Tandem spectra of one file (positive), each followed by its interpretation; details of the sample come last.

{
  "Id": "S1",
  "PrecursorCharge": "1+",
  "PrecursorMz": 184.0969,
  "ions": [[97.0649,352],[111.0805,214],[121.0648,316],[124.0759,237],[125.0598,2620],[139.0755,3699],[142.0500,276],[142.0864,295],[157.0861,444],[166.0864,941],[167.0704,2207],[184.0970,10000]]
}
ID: The ion is C9H14NO3+. Confidence 1.00. Retention 3.2 min.
Annotated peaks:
  97.0649: C6H9O+
  111.0805: C7H11O+
  121.0648: C8H9O+
  124.0759: C7H10NO+
  125.0598: C7H9O2+
  139.0755: C8H11O2+
  142.0500: C6H8NO3+
  142.0864: C7H12NO2+
  157.0861: C8H13O3+
  166.0864: C9H12NO2+
  167.0704: C9H11O3+
  184.0970: precursor

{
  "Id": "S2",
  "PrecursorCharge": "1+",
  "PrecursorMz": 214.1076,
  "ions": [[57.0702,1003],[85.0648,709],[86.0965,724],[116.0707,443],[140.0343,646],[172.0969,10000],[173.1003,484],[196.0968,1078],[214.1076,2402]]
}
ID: The ion is C10H16NO4+. Confidence 1.00. Retention 3.8 min.
Annotated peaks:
  57.0702: C4H9+
  85.0648: C5H9O+
  86.0965: C5H12N+
  116.0707: C5H10NO2+
  140.0343: C6H6NO3+
  172.0969: C8H14NO3+
  196.0968: C10H14NO3+
  214.1076: precursor

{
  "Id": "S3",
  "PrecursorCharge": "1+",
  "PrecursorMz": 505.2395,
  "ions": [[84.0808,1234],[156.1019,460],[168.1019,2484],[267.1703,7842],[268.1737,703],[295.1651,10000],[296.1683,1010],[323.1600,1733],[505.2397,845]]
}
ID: No annotation. Retention 3.7 min.

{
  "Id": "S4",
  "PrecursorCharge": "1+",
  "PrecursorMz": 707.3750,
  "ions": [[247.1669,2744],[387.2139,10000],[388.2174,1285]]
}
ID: Unassigned. Retention 3.9 min.

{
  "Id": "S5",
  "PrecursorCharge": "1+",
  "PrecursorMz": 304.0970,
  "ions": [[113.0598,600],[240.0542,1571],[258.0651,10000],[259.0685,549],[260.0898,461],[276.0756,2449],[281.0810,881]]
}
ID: Unknown. Retention 3.2 min.

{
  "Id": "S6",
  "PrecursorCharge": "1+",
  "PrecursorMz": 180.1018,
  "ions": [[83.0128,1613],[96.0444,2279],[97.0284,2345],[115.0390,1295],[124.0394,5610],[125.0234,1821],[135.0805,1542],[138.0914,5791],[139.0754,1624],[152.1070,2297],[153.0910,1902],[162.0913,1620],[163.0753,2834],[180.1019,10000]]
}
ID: Tentative composition C10H14NO2+. Confidence 0.87. Retention 3.9 min.
Annotated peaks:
  83.0128: C4H3O2+
  96.0444: C5H6NO+
  97.0284: C5H5O2+
  124.0394: C6H6NO2+
  135.0805: C9H11O+
  138.0914: C8H12NO+
  139.0754: C8H11O2+
  152.1070: C9H14NO+
  153.0910: C9H13O2+
  162.0913: C10H12NO+
  163.0753: C10H11O2+
  180.1019: precursor

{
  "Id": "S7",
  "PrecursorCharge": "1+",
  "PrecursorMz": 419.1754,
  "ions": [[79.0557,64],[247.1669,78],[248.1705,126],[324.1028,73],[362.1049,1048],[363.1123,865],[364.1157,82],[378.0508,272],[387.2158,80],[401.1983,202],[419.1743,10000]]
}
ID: No confident match or formula. Retention 3.9 min.

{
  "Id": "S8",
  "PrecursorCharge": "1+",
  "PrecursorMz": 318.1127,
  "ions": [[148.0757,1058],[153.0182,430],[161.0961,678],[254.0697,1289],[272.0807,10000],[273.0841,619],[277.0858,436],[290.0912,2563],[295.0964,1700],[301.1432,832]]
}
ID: Not annotated. Retention 3.9 min.

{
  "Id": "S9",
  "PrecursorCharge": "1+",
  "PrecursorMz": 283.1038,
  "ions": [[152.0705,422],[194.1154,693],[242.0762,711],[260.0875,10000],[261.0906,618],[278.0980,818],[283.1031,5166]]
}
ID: Unknown. Retention 3.4 min.

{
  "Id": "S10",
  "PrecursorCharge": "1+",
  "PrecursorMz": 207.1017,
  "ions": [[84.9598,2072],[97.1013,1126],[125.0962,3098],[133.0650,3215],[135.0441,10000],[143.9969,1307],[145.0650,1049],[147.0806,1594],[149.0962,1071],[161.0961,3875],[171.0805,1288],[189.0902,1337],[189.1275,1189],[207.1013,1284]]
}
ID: The ion is C12H15O3+. Confidence 1.00. Retention 3.4 min.
Annotated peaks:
  125.0962: C8H13O+
  133.0650: C9H9O+
  135.0441: C8H7O2+
  145.0650: C10H9O+
  147.0806: C10H11O+
  149.0962: C10H13O+
  161.0961: C11H13O+
  171.0805: C12H11O+
  189.0902: C12H13O2+
  207.1013: precursor

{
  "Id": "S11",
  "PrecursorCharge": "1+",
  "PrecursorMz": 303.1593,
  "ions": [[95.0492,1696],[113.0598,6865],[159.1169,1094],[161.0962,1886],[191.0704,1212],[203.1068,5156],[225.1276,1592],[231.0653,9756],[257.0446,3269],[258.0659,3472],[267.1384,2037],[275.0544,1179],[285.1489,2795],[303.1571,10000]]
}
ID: No annotation. Retention 3.6 min.

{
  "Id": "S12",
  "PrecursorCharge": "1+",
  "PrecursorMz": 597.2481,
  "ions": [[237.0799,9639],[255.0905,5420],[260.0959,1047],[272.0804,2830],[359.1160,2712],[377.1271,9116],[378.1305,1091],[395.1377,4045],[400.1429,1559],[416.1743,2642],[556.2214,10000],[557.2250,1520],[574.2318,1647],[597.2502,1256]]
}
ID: Unassigned. Retention 3.9 min.

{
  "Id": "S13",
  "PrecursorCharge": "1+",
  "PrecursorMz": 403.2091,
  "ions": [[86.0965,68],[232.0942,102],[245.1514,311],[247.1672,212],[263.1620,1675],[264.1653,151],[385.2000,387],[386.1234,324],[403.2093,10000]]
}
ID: Likely formula C21H32O6 ([M+Na]+, ion C21H32NaO6+). Confidence 0.94. Retention 3.7 min.
Annotated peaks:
  245.1514: C14H22NaO2+
  247.1672: C14H24NaO2+
  263.1620: C14H24NaO3+
  385.2000: C21H30NaO5+
  403.2093: precursor

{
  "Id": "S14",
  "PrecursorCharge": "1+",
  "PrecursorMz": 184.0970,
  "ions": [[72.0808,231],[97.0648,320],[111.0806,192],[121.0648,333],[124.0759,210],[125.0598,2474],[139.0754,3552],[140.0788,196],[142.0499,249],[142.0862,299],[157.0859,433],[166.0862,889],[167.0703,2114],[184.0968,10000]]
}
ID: Likely formula C9H13NO3 ([M+H]+, ion C9H14NO3+). Confidence 0.93. Retention 3.8 min.
Ranked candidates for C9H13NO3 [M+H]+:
  3-Aipta, CC(=O)C1=C(O)C(C(C)C)NC1=O (0.15)
  not listed (0.85)
Annotated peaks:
  72.0808: C4H10N+
  97.0648: C6H9O+
  111.0806: C7H11O+
  121.0648: C8H9O+
  124.0759: C7H10NO+
  125.0598: C7H9O2+
  139.0754: C8H11O2+
  142.0499: C6H8NO3+
  142.0862: C7H12NO2+
  157.0859: C8H13O3+
  166.0862: C9H12NO2+
  167.0703: C9H11O3+
  184.0968: precursor

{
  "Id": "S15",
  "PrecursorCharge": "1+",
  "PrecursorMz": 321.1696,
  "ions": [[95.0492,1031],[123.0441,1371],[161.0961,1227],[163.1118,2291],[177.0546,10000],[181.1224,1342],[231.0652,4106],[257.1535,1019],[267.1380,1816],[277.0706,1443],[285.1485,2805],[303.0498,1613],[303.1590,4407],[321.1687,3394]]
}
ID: Likely formula C18H24O5 ([M+H]+, ion C18H25O5+). Confidence 0.84. Retention 3.7 min.
Annotated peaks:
  95.0492: C6H7O+
  123.0441: C7H7O2+
  161.0961: C11H13O+
  163.1118: C11H15O+
  177.0546: C10H9O3+
  181.1224: C11H17O2+
  257.1535: C17H21O2+
  267.1380: C18H19O2+
  285.1485: C18H21O3+
  303.1590: C18H23O4+
  321.1687: precursor

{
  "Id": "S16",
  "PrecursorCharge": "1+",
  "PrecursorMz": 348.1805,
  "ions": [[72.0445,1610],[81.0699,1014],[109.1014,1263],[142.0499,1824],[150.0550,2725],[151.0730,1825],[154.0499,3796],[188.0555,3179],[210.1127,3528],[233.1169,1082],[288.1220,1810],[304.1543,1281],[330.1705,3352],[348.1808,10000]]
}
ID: Likely formula C19H25NO5 ([M+H]+, ion C19H26NO5+). Confidence 0.94. Retention 3.4 min.
Annotated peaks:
  72.0445: C3H6NO+
  81.0699: C6H9+
  109.1014: C8H13+
  142.0499: C6H8NO3+
  150.0550: C8H8NO2+
  154.0499: C7H8NO3+
  188.0555: C7H10NO5+
  210.1127: C11H16NO3+
  233.1169: C14H17O3+
  304.1543: C17H22NO4+
  330.1705: C19H24NO4+
  348.1808: precursor

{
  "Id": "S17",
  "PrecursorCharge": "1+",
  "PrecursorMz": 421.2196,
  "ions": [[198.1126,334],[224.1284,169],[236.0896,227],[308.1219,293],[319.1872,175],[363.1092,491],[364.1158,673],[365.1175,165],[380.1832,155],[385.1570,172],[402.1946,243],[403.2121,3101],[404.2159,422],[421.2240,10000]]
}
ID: Not annotated. Retention 3.9 min.

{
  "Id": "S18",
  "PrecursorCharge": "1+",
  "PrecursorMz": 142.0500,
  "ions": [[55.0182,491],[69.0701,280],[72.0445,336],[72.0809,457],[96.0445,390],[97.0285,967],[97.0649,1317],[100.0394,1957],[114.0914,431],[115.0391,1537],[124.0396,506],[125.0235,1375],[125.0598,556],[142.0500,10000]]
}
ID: The ion is C6H8NO3+. Confidence 0.99. Retention 3.2 min.
Annotated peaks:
  55.0182: C3H3O+
  72.0445: C3H6NO+
  96.0445: C5H6NO+
  97.0285: C5H5O2+
  100.0394: C4H6NO2+
  115.0391: C5H7O3+
  124.0396: C6H6NO2+
  125.0235: C6H5O3+
  142.0500: precursor

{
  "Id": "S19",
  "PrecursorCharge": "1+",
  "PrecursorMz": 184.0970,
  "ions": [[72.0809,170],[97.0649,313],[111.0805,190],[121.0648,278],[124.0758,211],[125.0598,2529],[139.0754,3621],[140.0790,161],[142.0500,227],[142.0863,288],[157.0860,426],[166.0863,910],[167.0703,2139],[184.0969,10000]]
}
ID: The ion is C9H14NO3+. Confidence 1.00. Retention 3.4 min.
Annotated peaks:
  72.0809: C4H10N+
  97.0649: C6H9O+
  111.0805: C7H11O+
  121.0648: C8H9O+
  124.0758: C7H10NO+
  125.0598: C7H9O2+
  139.0754: C8H11O2+
  142.0500: C6H8NO3+
  142.0863: C7H12NO2+
  157.0860: C8H13O3+
  166.0863: C9H12NO2+
  167.0703: C9H11O3+
  184.0969: precursor

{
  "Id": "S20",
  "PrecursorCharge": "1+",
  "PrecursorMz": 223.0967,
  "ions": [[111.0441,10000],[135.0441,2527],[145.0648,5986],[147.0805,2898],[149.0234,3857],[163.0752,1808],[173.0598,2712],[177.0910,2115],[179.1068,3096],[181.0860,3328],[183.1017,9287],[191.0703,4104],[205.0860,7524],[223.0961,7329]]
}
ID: The ion is C12H15O4+. Confidence 1.00. Retention 3.6 min.
Annotated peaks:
  111.0441: C6H7O2+
  135.0441: C8H7O2+
  145.0648: C10H9O+
  147.0805: C10H11O+
  149.0234: C8H5O3+
  163.0752: C10H11O2+
  173.0598: C11H9O2+
  177.0910: C11H13O2+
  179.1068: C11H15O2+
  181.0860: C10H13O3+
  191.0703: C11H11O3+
  205.0860: C12H13O3+
  223.0961: precursor

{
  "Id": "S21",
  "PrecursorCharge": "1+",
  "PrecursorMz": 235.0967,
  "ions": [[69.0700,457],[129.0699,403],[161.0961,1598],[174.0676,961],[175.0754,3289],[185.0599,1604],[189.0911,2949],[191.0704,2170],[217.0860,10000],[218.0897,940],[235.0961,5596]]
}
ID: The ion is C13H15O4+. Confidence 1.00. Retention 3.5 min.
Annotated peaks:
  69.0700: C5H9+
  129.0699: C10H9+
  161.0961: C11H13O+
  175.0754: C11H11O2+
  185.0599: C12H9O2+
  189.0911: C12H13O2+
  191.0704: C11H11O3+
  217.0860: C13H13O3+
  235.0961: precursor

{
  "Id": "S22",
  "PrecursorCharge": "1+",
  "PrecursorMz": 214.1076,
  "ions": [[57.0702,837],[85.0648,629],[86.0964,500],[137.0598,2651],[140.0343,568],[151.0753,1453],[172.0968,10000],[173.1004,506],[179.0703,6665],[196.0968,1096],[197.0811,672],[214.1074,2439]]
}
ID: Likely formula C10H15NO4 ([M+H]+, ion C10H16NO4+). Confidence 0.90. Retention 3.4 min.
Annotated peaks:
  57.0702: C4H9+
  85.0648: C5H9O+
  86.0964: C5H12N+
  137.0598: C8H9O2+
  140.0343: C6H6NO3+
  151.0753: C9H11O2+
  172.0968: C8H14NO3+
  179.0703: C10H11O3+
  196.0968: C10H14NO3+
  197.0811: C10H13O4+
  214.1074: precursor

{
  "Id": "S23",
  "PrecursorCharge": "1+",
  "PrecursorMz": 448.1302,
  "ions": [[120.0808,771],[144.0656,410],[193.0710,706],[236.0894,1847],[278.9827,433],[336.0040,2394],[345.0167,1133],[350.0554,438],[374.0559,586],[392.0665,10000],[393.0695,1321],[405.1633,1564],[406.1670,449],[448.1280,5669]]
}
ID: Not annotated. Retention 3.9 min.

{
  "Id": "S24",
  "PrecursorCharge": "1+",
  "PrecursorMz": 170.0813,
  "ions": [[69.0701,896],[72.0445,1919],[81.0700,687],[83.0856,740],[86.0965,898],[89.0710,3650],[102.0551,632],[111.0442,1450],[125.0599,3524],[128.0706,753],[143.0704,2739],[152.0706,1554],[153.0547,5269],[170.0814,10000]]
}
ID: The ion is C8H12NO3+. Confidence 0.97. Retention 3.6 min.
Annotated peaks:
  69.0701: C5H9+
  72.0445: C3H6NO+
  81.0700: C6H9+
  83.0856: C6H11+
  86.0965: C5H12N+
  102.0551: C4H8NO2+
  111.0442: C6H7O2+
  125.0599: C7H9O2+
  128.0706: C6H10NO2+
  143.0704: C7H11O3+
  152.0706: C8H10NO2+
  153.0547: C8H9O3+
  170.0814: precursor

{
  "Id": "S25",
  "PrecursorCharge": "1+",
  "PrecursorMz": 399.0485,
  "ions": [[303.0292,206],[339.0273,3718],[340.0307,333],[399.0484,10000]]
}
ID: No annotation. Retention 3.3 min.

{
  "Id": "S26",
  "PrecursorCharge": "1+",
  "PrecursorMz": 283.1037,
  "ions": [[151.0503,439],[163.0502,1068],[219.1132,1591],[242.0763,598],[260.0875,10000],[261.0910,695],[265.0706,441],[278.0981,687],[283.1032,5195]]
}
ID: Unassigned. Retention 3.6 min.

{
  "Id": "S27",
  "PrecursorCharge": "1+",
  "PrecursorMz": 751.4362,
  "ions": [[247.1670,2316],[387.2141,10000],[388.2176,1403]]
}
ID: Unassigned. Retention 3.9 min.

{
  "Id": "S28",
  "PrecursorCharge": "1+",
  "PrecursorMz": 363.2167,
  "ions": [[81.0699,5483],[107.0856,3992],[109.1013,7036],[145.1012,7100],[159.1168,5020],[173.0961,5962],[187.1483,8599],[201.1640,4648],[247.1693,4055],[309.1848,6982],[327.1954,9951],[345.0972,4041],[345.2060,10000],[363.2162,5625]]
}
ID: The ion is C21H31O5+. Confidence 1.00. Retention 3.5 min.
Annotated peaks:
  81.0699: C6H9+
  107.0856: C8H11+
  109.1013: C8H13+
  145.1012: C11H13+
  159.1168: C12H15+
  173.0961: C12H13O+
  187.1483: C14H19+
  201.1640: C15H21+
  247.1693: C16H23O2+
  309.1848: C21H25O2+
  327.1954: C21H27O3+
  345.2060: C21H29O4+
  363.2162: precursor

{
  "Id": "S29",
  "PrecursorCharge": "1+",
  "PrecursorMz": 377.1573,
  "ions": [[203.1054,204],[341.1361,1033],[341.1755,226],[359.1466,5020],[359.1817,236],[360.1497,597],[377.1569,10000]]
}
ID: Likely formula C18H26O7 ([M+Na]+, ion C18H26NaO7+). Confidence 0.96. Retention 3.6 min.
Annotated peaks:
  359.1466: C18H24NaO6+
  377.1569: precursor

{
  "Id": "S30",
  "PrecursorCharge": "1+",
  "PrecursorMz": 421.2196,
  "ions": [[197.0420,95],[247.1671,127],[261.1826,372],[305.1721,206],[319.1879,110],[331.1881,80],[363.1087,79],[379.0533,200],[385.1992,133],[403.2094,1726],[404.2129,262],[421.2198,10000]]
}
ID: Likely formula C21H34O7 ([M+Na]+, ion C21H34NaO7+). Confidence 0.97. Retention 3.7 min.
Annotated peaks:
  197.0420: C7H10NaO5+
  247.1671: C14H24NaO2+
  261.1826: C15H26NaO2+
  305.1721: C16H26NaO4+
  319.1879: C17H28NaO4+
  331.1881: C18H28NaO4+
  403.2094: C21H32NaO6+
  421.2198: precursor

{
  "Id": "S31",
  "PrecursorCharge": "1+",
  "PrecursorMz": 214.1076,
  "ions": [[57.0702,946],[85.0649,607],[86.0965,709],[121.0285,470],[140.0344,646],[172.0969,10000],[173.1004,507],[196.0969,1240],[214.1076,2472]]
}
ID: Likely formula C10H15NO4 ([M+H]+, ion C10H16NO4+). Confidence 0.71. Retention 3.6 min.
Annotated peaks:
  57.0702: C4H9+
  85.0649: C5H9O+
  86.0965: C5H12N+
  121.0285: C7H5O2+
  140.0344: C6H6NO3+
  172.0969: C8H14NO3+
  196.0969: C10H14NO3+
  214.1076: precursor

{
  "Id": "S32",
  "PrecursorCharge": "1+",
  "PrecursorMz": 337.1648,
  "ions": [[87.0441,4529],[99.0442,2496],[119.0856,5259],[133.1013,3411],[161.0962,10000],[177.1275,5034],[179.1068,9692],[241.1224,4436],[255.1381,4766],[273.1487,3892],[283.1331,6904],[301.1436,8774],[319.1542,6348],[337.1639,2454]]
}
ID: The ion is C18H25O6+. Confidence 0.97. Retention 3.6 min.
Annotated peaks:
  87.0441: C4H7O2+
  99.0442: C5H7O2+
  119.0856: C9H11+
  133.1013: C10H13+
  161.0962: C11H13O+
  177.1275: C12H17O+
  179.1068: C11H15O2+
  241.1224: C16H17O2+
  255.1381: C17H19O2+
  273.1487: C17H21O3+
  283.1331: C18H19O3+
  301.1436: C18H21O4+
  319.1542: C18H23O5+
  337.1639: precursor

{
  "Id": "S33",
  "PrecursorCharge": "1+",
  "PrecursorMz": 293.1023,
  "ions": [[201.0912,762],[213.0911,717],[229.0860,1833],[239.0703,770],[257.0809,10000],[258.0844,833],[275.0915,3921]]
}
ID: Level 3: C15H16O6 | [M+H]+ | Altenuene or isomer | C1C(O)C(O)C=C2c3cc(OC)cc(O)c3C(=O)OC12C. Retention 3.8 min.
Annotated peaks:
  201.0912: C13H13O2+
  213.0911: C14H13O2+
  229.0860: C14H13O3+
  239.0703: C15H11O3+
  257.0809: C15H13O4+
  275.0915: C15H15O5+

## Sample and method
Sample origin: Alternaria
Instrument: Q Exactive
Study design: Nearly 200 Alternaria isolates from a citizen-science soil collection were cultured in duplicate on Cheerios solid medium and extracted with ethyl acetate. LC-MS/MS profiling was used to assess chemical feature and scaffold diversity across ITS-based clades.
Extract: ethyl acetate
Material: fungal culture extract
Method: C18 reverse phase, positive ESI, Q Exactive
Time: 3 weeks
Data set: Chemical and Genetic Fungal Diversity
